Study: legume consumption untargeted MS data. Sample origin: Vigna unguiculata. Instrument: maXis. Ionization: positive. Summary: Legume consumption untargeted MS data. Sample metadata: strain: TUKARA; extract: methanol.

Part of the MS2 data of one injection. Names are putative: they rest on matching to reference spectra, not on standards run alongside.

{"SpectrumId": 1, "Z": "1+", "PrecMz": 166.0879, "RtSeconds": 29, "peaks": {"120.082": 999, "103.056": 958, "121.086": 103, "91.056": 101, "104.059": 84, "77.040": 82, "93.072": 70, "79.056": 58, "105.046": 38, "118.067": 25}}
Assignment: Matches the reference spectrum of Phenylalanine. Formula C9H11NO2, ion [M+H]+, structure NC(Cc1ccccc1)C(=O)O. Regioisomers cannot be ruled out by MS2.
Assigned peaks: 79.056 C6H7+ (*c1ccccc1); 91.056 C7H7+ benzyl/tropylium; 93.072 C7H9+ (*Cc1ccccc1); 103.056 C8H7+ loss of CH5NO2; 120.082 C8H10N+ phenylalanine immonium

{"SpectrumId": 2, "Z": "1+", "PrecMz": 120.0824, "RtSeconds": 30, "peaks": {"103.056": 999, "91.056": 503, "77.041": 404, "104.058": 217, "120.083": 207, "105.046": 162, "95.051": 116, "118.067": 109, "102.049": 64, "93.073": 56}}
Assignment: The ion is C8H10N+. Possibly formed in the source.
Assigned peaks: 77.041 C6H5+ loss of C2H5N; 91.056 C7H7+ loss of CH3N; 103.056 C8H7+ loss of NH3; 120.083 C8H10N+ precursor

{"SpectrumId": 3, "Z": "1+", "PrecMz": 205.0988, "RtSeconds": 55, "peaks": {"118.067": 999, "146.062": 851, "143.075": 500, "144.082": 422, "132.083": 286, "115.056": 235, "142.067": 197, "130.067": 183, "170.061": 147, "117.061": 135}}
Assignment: Neutral formula C11H12N2O2 ([M+H]+); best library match Tryptophan, SMILES NC(Cc1c[nH]c2ccccc12)C(=O)O.
Assigned peaks: 115.056 C9H7+ loss of C2H6N2O2; 118.067 C8H8N+ (*c1c[nH]c2ccccc12); 130.067 C9H8N+ indolylmethyl (quinolinium); 132.083 C9H10N+ (*Cc1c[nH]c2ccccc12); 142.067 C10H8N+ loss of CH5NO2; 144.082 C10H10N+ loss of CH3NO2; 146.062 C9H8NO+ loss of C2H5NO; 170.061 C11H8NO+ loss of H2O + NH3

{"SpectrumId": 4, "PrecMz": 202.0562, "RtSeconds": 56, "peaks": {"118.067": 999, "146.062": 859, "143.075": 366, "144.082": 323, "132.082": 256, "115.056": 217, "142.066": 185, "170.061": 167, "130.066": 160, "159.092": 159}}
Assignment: No confident match or formula.

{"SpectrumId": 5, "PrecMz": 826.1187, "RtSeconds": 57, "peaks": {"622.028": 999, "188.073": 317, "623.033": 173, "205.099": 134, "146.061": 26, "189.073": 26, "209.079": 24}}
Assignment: Unassigned.

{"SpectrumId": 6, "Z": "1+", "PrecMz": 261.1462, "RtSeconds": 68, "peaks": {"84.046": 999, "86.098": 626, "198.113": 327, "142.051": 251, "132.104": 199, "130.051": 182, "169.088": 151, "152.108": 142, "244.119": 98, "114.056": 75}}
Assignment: C11H20N2O5, [M+H]+: gamma-Glutamylleucine or an isomer (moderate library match). CC(C)CC(NC(=O)CCC(N)C(=O)O)C(=O)O.
Assigned peaks: 84.046 C4H6NO+; 86.098 C5H12N+; 130.051 C5H8NO3+; 132.104 C6H14NO2+; 142.051 C6H8NO3+; 152.108 C9H14NO+; 198.113 C10H16NO3+ loss of CH5NO2

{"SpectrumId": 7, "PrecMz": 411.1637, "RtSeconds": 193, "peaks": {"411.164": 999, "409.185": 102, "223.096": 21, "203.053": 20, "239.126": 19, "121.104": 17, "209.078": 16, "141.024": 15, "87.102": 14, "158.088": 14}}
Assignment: No confident match or formula.

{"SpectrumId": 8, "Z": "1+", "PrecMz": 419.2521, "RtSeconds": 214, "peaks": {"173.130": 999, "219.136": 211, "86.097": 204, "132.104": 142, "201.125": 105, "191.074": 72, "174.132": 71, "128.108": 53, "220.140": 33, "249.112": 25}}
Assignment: Likely formula C18H34N4O7 ([M+H]+, ion C18H35N4O7+).
Assigned peaks: 86.097 C5H12N+; 128.108 C7H14NO+; 132.104 C6H14NO2+; 173.130 C8H17N2O2+; 191.074 C11H11O3+; 201.125 C9H17N2O3+; 219.136 C9H19N2O4+
Possible structures for C18H34N4O7 [M+H]+ (probability): CC(C)CC(NC(=O)C(CO)NC(=O)C(CC(C)C)NC(=O)C(N)CO)C(=O)O (in silico) (4%); CCC(C)C(NC(=O)C(N)CO)C(=O)NC(CO)C(=O)NC(CC(C)C)C(=O)O (in silico) (3%); CCC(C)C(NC(=O)C(CO)NC(=O)C(NC(=O)C(N)CO)C(C)CC)C(=O)O (in silico) (3%); none of these (90%)

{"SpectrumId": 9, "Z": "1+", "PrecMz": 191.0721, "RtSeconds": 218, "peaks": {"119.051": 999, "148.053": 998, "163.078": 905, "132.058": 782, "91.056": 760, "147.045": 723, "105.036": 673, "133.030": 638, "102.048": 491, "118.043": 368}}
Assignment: The ion is C11H11O3+.
Assigned peaks: 91.056 C7H7+; 105.036 C7H5O+ loss of C4H6O2; 119.051 C8H7O+ loss of C3H4O2; 133.030 C8H5O2+ loss of C3H6O; 147.045 C9H7O2+ loss of C2H4O; 163.078 C10H11O2+ loss of CO

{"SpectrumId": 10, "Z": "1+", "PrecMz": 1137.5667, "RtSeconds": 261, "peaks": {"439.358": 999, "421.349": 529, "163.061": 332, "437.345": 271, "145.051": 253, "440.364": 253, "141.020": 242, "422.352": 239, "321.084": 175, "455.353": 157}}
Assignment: Likely formula C54H88O25 ([M+H]+, ion C54H89O25+).
Assigned peaks: 141.020 C6H5O4+; 145.051 C6H9O4+; 163.061 C6H11O5+; 321.084 C12H17O10+; 421.349 C30H45O+; 437.345 C30H45O2+; 439.358 C30H47O2+; 455.353 C30H47O3+

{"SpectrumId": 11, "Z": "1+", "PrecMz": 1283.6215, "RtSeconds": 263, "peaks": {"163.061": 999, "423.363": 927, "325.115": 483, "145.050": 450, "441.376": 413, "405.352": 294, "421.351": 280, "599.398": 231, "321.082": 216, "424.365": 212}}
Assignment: The ion is C60H99O29+.
Assigned peaks: 145.050 C6H9O4+; 163.061 C6H11O5+; 325.115 C12H21O10+; 405.352 C30H45+; 421.351 C30H45O+; 423.363 C30H47O+; 441.376 C30H49O2+

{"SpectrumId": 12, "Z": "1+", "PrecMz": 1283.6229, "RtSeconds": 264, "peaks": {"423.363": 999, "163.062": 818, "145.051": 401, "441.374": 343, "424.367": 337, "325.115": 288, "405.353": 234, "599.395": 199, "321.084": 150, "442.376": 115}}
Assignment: The ion is C60H99O29+.
Assigned peaks: 145.051 C6H9O4+; 163.062 C6H11O5+; 321.084 C12H17O10+; 325.115 C12H21O10+; 405.353 C30H45+; 423.363 C30H47O+; 441.374 C30H49O2+

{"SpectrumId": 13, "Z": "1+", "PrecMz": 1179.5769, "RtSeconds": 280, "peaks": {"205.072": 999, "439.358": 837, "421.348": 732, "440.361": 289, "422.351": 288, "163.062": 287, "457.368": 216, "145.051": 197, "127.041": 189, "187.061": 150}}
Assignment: Likely formula C56H90O26 ([M+H]+, ion C56H91O26+).
Assigned peaks: 127.041 C6H7O3+; 145.051 C6H9O4+; 163.062 C6H11O5+; 187.061 C8H11O5+; 205.072 C8H13O6+; 421.348 C30H45O+; 439.358 C30H47O2+; 457.368 C30H49O3+

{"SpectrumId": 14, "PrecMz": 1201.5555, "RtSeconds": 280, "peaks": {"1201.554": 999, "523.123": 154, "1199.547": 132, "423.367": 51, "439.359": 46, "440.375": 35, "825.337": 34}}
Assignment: Not annotated.

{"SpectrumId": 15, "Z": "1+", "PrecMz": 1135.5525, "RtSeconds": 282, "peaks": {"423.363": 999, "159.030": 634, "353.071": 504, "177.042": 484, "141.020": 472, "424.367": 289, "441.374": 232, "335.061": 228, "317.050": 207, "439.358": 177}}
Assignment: Likely formula C54H86O25 ([M+H]+, ion C54H87O25+).
Assigned peaks: 141.020 C6H5O4+; 159.030 C6H7O5+; 177.042 C6H9O6+; 423.363 C30H47O+; 439.358 C30H47O2+; 441.374 C30H49O2+

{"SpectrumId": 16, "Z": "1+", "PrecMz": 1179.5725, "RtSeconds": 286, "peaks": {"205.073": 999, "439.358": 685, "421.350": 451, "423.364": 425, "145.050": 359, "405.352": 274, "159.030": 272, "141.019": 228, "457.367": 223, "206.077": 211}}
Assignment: Likely formula C56H90O26 ([M+H]+, ion C56H91O26+).
Assigned peaks: 141.019 C6H5O4+; 145.050 C6H9O4+; 159.030 C6H7O5+; 205.073 C8H13O6+; 405.352 C30H45+; 421.350 C30H45O+; 423.364 C30H47O+; 439.358 C30H47O2+

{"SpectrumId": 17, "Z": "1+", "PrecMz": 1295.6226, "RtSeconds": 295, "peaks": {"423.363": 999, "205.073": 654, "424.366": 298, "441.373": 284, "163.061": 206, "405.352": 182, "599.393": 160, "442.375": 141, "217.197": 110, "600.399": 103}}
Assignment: The ion is C61H99O29+.
Assigned peaks: 163.061 C6H11O5+; 205.073 C8H13O6+; 217.197 C16H25+; 405.352 C30H45+; 423.363 C30H47O+; 441.373 C30H49O2+

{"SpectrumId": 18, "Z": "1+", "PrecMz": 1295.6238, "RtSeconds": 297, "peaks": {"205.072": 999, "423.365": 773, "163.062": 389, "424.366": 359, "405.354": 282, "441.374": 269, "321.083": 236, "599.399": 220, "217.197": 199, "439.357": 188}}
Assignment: The ion is C61H99O29+.
Assigned peaks: 163.062 C6H11O5+; 205.072 C8H13O6+; 217.197 C16H25+; 405.354 C30H45+; 423.365 C30H47O+; 439.357 C30H47O2+; 441.374 C30H49O2+

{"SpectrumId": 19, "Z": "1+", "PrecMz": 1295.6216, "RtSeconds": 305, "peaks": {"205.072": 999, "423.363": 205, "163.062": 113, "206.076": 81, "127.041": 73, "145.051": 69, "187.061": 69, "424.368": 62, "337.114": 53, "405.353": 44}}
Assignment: The ion is C61H99O29+.
Assigned peaks: 127.041 C6H7O3+; 145.051 C6H9O4+; 163.062 C6H11O5+; 187.061 C8H11O5+; 205.072 C8H13O6+; 405.353 C30H45+; 423.363 C30H47O+

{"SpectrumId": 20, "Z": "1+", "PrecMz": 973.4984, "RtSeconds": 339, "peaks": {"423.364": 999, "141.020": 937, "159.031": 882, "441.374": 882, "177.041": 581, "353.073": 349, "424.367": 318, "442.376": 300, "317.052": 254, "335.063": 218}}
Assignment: Likely formula C48H76O20 ([M+H]+, ion C48H77O20+).
Assigned peaks: 141.020 C6H5O4+; 159.031 C6H7O5+; 177.041 C6H9O6+; 317.052 C12H13O10+; 335.063 C12H15O11+; 423.364 C30H47O+; 441.374 C30H49O2+

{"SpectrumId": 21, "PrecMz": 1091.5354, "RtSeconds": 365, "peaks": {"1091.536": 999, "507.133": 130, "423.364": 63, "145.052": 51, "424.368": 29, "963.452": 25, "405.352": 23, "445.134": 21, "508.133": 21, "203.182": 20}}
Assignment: No confident match or formula.

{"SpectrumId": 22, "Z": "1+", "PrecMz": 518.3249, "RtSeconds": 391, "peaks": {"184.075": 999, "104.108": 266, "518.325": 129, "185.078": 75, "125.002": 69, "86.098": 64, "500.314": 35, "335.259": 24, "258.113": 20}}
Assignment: LPC 18:3, C26H48NO7P, [M+H]+; lysophosphatidylcholine by its class-specific fragments.
Assigned peaks: 86.098 C5H12N+; 104.108 C5H14NO+; 125.002 C2H6O4P+; 184.075 C5H15NO4P+; 518.325 C26H49NO7P+ precursor

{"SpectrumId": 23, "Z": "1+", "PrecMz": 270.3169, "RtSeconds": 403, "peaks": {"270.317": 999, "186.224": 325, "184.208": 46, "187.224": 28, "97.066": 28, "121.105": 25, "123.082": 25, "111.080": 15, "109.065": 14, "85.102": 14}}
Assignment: The ion is C18H40N+.
Assigned peaks: 85.102 C6H13+; 184.208 C12H26N+ loss of C6H14; 186.224 C12H28N+ loss of C6H12; 270.317 C18H40N+ precursor

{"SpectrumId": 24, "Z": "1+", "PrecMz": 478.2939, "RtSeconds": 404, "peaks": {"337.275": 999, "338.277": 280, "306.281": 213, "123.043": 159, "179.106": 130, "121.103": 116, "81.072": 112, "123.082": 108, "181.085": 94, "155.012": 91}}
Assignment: Fragments are those of a lysophosphatidylethanolamine. Mass fits LPE 18:2, C23H44NO7P, as [M+H]+.
Assigned peaks: 81.072 C6H9+; 121.103 C9H13+; 155.012 C3H8O5P+; 306.281 C20H36NO+; 337.275 C21H37O3+

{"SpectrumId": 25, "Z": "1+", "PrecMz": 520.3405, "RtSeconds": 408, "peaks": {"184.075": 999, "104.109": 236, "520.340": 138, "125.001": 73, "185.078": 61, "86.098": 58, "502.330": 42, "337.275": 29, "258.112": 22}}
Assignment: LPC 18:2, C26H50NO7P, [M+H]+; lysophosphatidylcholine by its class-specific fragments.
Assigned peaks: 86.098 C5H12N+; 104.109 C5H14NO+; 125.001 C2H6O4P+; 184.075 C5H15NO4P+; 502.330 C26H49NO6P+ loss of H2O; 520.340 C26H51NO7P+ precursor

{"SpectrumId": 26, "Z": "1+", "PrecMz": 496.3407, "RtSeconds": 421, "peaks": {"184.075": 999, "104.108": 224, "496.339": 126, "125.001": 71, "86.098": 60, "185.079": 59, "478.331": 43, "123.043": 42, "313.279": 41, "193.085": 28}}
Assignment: [M+H]+ of LPC 16:0, C24H50NO7P (rule-based lipid annotation).
Assigned peaks: 86.098 C5H12N+; 104.108 C5H14NO+; 125.001 C2H6O4P+; 184.075 C5H15NO4P+; 313.279 C19H37O3+; 478.331 C24H49NO6P+ loss of H2O

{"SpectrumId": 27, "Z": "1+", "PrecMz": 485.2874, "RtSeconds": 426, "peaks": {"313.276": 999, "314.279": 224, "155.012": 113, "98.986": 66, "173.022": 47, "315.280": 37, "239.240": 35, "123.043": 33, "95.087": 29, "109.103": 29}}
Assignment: [M+H]+ of LPG 16:0, C22H45O9P; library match, given at the level the spectrum supports.
Assigned peaks: 109.103 C8H13+; 155.012 C3H8O5P+; 173.022 C3H10O6P+; 239.240 C16H31O+; 313.276 C19H37O3+

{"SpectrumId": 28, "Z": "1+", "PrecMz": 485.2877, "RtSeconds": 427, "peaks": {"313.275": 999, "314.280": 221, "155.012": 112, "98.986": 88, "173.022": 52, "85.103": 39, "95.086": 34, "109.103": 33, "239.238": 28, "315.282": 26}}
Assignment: [M+H]+ of LPG 16:0, C22H45O9P; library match, given at the level the spectrum supports.
Assigned peaks: 109.103 C8H13+; 155.012 C3H8O5P+; 173.022 C3H10O6P+; 239.238 C16H31O+; 313.275 C19H37O3+

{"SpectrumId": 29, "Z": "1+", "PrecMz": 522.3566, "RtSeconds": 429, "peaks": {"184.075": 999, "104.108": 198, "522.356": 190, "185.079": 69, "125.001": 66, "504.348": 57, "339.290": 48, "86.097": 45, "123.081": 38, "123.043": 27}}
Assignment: LPC 18:1, C26H52NO7P, [M+H]+; lysophosphatidylcholine by its class-specific fragments.
Assigned peaks: 86.097 C5H12N+; 104.108 C5H14NO+; 125.001 C2H6O4P+; 184.075 C5H15NO4P+; 339.290 C21H39O3+; 504.348 C26H51NO6P+ loss of H2O; 522.356 C26H53NO7P+ precursor

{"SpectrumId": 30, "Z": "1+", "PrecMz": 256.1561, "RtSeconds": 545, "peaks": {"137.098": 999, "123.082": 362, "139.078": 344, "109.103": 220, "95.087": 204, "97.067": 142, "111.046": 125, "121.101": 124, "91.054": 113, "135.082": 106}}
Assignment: The ion is C13H22NO4+.
Assigned peaks: 91.054 C7H7+; 95.087 C7H11+; 97.067 C6H9O+; 109.103 C8H13+; 111.046 C6H7O2+; 121.101 C9H13+; 135.082 C9H11O+; 137.098 C9H13O+; 139.078 C8H11O2+
